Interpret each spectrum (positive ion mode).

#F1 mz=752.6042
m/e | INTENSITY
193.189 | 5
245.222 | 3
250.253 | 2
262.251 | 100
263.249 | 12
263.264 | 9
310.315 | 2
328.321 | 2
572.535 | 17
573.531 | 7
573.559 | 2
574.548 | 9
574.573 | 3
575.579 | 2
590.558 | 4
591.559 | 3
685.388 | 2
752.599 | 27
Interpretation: Ion formula C44H82NO8+; adduct and structure open. Estimated probability 0.95. Retention time: 4.5 min. Energy setting: 20.
Fragment ions: m/z 262.251 C18H32N+; m/z 752.599 C44H82NO8+ (precursor)

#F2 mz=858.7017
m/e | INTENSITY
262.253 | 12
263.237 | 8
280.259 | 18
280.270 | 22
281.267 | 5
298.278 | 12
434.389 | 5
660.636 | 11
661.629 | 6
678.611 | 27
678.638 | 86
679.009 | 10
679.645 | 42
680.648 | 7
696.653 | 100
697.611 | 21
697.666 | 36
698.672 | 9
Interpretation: C49H96NO10+; most likely C49H95NO10 as [M+H]+. No structure assigned. Estimated probability 0.94. Retention time: 5.5 min. Energy setting: 20.
Fragment ions: m/z 262.253 C18H32N+; m/z 263.237 C18H31O+; m/z 661.629 C47H81O+; m/z 678.638 C43H84NO4+; m/z 696.653 C43H86NO5+; m/z 697.611 C46H81O4+; m/z 697.666 C44H89O5+

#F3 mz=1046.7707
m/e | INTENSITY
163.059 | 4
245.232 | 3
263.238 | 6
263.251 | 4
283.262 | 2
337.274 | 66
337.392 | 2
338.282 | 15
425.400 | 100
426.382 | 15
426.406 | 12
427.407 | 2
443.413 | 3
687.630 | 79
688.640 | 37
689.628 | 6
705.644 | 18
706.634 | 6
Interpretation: DGDG 18:2_24:0, C57H104O15, [M+NH4]+; digalactosyldiacylglycerol by its class-specific fragments. Retention time: 5.8 min. Energy setting: 20.
Fragment ions: m/z 263.238 C18H31O+; m/z 337.274 C21H37O3+; m/z 425.400 C27H53O3+; m/z 687.630 C45H83O4+; m/z 688.640 C45H84O4+•; m/z 689.628 C41H85O7+; m/z 705.644 C45H85O5+; m/z 706.634 C44H84NO5+

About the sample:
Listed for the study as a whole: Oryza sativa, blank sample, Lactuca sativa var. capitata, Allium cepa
Acquired on: Waters Xevo G2 Q-Tof
Run details: tissue: pericarp; organism: Ananas comosus
Data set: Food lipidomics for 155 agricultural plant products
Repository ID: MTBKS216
